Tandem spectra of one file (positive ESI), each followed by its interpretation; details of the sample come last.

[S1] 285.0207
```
92.0495=145 C6H6N+ from *c1ccc(N)cc1
108.0444=333 C6H6NO+
130.0166=55 C4H5ClN3+ from *Nc1ccc(Cl)nn1
156.0115=999 C6H6NO2S+ from *S(=O)(=O)c1ccc(N)cc1
170.0270=46
285.0209=190 precursor
```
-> Putatively Sulfachloropyridazine (C10H9ClN4O2S, [M+H]+): c1cc(NS(=O)(=O)c2ccc(N)cc2)nnc1Cl Isomers are not excluded. (Benzenoids / Benzene and substituted derivatives). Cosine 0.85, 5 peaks. Eluted at 8.3 min.

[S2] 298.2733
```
81.0700=531 C6H9+
83.0858=895 C6H11+
95.0856=745 C7H11+
97.1011=999 C7H13+
109.1011=401 C8H13+
121.1012=340 C9H13+
133.1010=446 C10H13+
147.1169=361 C11H15+
175.1484=346
229.0740=394
245.2256=685 C18H29+
263.1275=408
263.2369=473 C18H31O+
280.1678=564
```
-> The ion is C18H36NO2+. Eluted at 8.4 min.

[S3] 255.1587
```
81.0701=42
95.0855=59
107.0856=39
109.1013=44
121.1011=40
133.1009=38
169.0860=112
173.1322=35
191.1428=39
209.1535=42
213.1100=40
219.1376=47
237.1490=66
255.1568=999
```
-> No confident match or formula. Eluted at 8.5 min.

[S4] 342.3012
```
83.0854=45 C6H11+
156.1748=999 C10H22N+
168.1384=454 C10H18NO+
186.1490=875 C10H20NO2+
244.2062=152 C17H26N+
```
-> The ion is C20H40NO3+. Eluted at 8.5 min.

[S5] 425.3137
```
81.0700=43 C6H9+
95.0855=63 C7H11+
117.0910=206 C6H13O2+
142.0264=138 C2H9NO4P+
175.1333=52
266.2841=344 C18H36N+
284.2944=999 C18H38NO+
382.2715=140 C18H41NO5P+
```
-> C20H46N2O5P+; most likely C20H45N2O5P as [M+H]+. No structure assigned. Class: Organic phosphoric acids and derivatives. Eluted at 8.6 min.
Chance of each structure for C20H45N2O5P [M+H]+: CCCCCCCCCCCCCCCC(O)C(N)COP(=O)(O)OCCN (in silico): 0.19; none of these: 0.81

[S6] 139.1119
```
79.0544=175 C6H7+
81.0700=452 C6H9+
83.0493=106 C5H7O+
83.0856=30 C6H11+
91.0543=23 C7H7+
93.0699=519 C7H9+
95.0855=527 C7H11+
97.0648=185 C6H9O+
97.1012=120 C7H13+
97.9914=29
111.1168=60 C8H15+
116.0020=22
121.1012=525 C9H13+
139.1118=999 precursor
```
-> The ion is C9H15O+. Eluted at 8.6 min.

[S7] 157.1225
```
79.0544=265 C6H7+
81.0700=814 C6H9+
83.0493=223 C5H7O+
93.0699=783 C7H9+
95.0855=597 C7H11+
97.0648=462 C6H9O+
97.1012=894 C7H13+
101.0597=58 C5H9O2+
111.1168=280 C8H15+
115.9641=113
121.1012=950 C9H13+
133.9747=47
139.1118=999 C9H15O+
157.1224=43 precursor
```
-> C9H17O2+; most likely C9H16O2 as [M+H]+. No structure assigned. Eluted at 8.7 min.
Chance of each structure for C9H16O2 [M+H]+: 3-Methyl-4-octanolide, CCCCC1OC(=O)CC1C: 0.18; 4,4-dimethyl-5-propan-2-yloxolan-2-one, CC(C)C1OC(=O)CC1(C)C: 0.06; 4-butyl-4-methyloxolan-2-one, CCCCC1(C)COC(=O)C1: 0.05; none of these: 0.71

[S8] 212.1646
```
81.0701=267 C6H9+
83.0857=365 C6H11+
93.0699=267 C7H9+
95.0855=127 C7H11+
97.0649=124 C6H9O+
107.0856=207 C8H11+
111.0805=116 C7H11O+
121.1012=158 C9H13+
149.1326=619 C11H17+
159.1170=101 C12H15+
166.1591=878 C11H20N+
167.1431=205 C11H19O+
184.1696=130 C11H22NO+
212.1646=999 precursor
```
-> The ion is C12H22NO2+. Eluted at 8.7 min.

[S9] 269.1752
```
81.0701=177 C6H9+
95.0856=241 C7H11+
119.0856=235 C9H11+
121.1012=185 C9H13+
131.0856=155 C10H11+
133.1012=322 C10H13+
145.1010=147 C11H13+
147.1168=151 C11H15+
173.1326=999 C13H17+
177.0912=266
191.1067=146 C12H15O2+
197.1325=176 C15H17+
215.1432=210 C15H19O+
233.1538=526 C15H21O2+
```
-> C15H25O4+; most likely C15H24O4 as [M+H]+. No structure assigned. Eluted at 8.7 min.

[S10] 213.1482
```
79.0545=363 C6H7+
81.0701=139 C6H9+
93.0699=242 C7H9+
95.0856=161 C7H11+
97.0648=222 C6H9O+
99.0805=999 C6H11O+
107.0856=211 C8H11+
121.1014=127 C9H13+
135.1169=149 C10H15+
149.1326=599 C11H17+
167.1432=447 C11H19O+
177.1274=173 C12H17O+
195.1380=919 C12H19O2+
213.1485=118 precursor
```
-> The ion is C12H21O3+. Eluted at 8.7 min.

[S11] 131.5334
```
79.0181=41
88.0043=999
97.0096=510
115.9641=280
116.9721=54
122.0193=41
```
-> Unknown. Eluted at 8.8 min.

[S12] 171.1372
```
81.0701=297 C6H9+
83.0857=411 C6H11+
88.9527=320
89.0710=372
93.0699=416 C7H9+
95.0855=373 C7H11+
97.0648=500 C6H9O+
107.0856=529 C8H11+
109.1013=246 C8H13+
111.0804=219 C7H11O+
111.1168=227 C8H15+
125.0962=192 C8H13O+
135.1168=999 C10H15+
153.1274=584 C10H17O+
```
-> The ion is C10H19O2+. Eluted at 8.8 min.

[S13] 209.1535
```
81.0701=433 C6H9+
83.0493=950 C5H7O+
84.9598=805
93.0700=464 C7H9+
95.0856=598 C7H11+
107.0855=465 C8H11+
121.1011=523 C9H13+
145.1011=570 C11H13+
149.1324=412 C11H17+
163.1120=510 C11H15O+
173.1324=844 C13H17+
191.1062=579
191.1428=999 C13H19O+
209.1523=577 precursor
```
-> The ion is C13H21O2+. Eluted at 8.8 min.

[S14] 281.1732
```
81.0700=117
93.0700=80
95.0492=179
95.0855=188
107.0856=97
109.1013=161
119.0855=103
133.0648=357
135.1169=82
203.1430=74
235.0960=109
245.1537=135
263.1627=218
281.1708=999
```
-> Unknown. Eluted at 8.8 min.

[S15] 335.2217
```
81.0701=72 C6H9+
95.0855=98 C7H11+
109.1011=56 C8H13+
123.0804=76 C8H11O+
133.1013=64 C10H13+
194.1150=158
229.1567=74
271.1703=59 C18H23O2+
277.1423=60 C16H21O4+
299.2003=72 C20H27O2+
317.1733=153
317.2104=168 C20H29O3+
317.2652=56
335.2198=999 precursor
```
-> The ion is C20H31O4+. Eluted at 8.8 min.
Chance of each structure for C20H32O5 [M+H-H2O]+: Prostaglandin H2, CCCCCC(O)C=CC1C2CC(OO2)C1CC=CCCCC(=O)O: 0.10; none of these: 0.90

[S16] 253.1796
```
81.0701=528 C6H9+
95.0855=344 C7H11+
107.0856=713 C8H11+
109.1012=528 C8H13+
119.0856=609 C9H11+
121.1012=999 C9H13+
127.0754=500 C7H11O2+
133.1013=418 C10H13+
159.1171=421 C12H15+
175.1481=464 C13H19+
199.1482=346 C15H19+
217.1591=559 C15H21O+
235.1695=925 C15H23O2+
253.1790=520 precursor
```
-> The ion is C15H25O3+. Eluted at 8.9 min.

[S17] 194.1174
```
107.0493=52 C7H7O+
135.0441=482 C8H7O2+
149.0836=34
176.0714=21
177.0794=27
194.1176=999 precursor
```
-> The ion is C11H16NO2+. Eluted at 8.9 min.

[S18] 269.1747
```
81.0701=200 C6H9+
95.0855=147 C7H11+
101.0598=777 C5H9O2+
107.0856=315 C8H11+
109.1012=118 C8H13+
123.1168=999 C9H15+
127.0753=147 C7H11O2+
129.0546=308 C6H9O3+
133.1012=103 C10H13+
173.1325=129 C13H17+
191.1432=293 C13H19O+
233.1537=238 C15H21O2+
251.1637=223 C15H23O3+
269.1754=142 precursor
```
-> The ion is C15H25O4+. Eluted at 9.0 min.

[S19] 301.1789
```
85.0649=391 C5H9O+
225.1275=96 C16H17O+
265.1583=140 C19H21O+
283.1688=999 C19H23O2+
```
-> The ion is C19H25O3+. Eluted at 9.0 min.

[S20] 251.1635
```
81.0701=231 C6H9+
93.0699=135 C7H9+
95.0856=364 C7H11+
107.0855=216 C8H11+
109.1013=333 C8H13+
119.0856=134 C9H11+
121.1012=156 C9H13+
133.1011=156 C10H13+
145.1012=185 C11H13+
147.1170=192 C11H15+
191.1431=330
205.1588=186 C14H21O+
233.1535=528 C15H21O2+
251.1624=999 precursor
```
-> Tentative: 3a-hydroxy-3,5a,9-trimethyl-2H,3H,3aH,4H,5H,5aH,6H,7H,8H,9bH-naphtho[1,2-b]furan-2-one (C15H22O3, [M+H]+), OC12CCC3(C)CCCC(C)=C3C1OC(=O)C2C, or a close isomer. (Lipids and lipid-like molecules > Prenol lipids) Possibly an in-source product of S18. Eluted at 9.0 min.
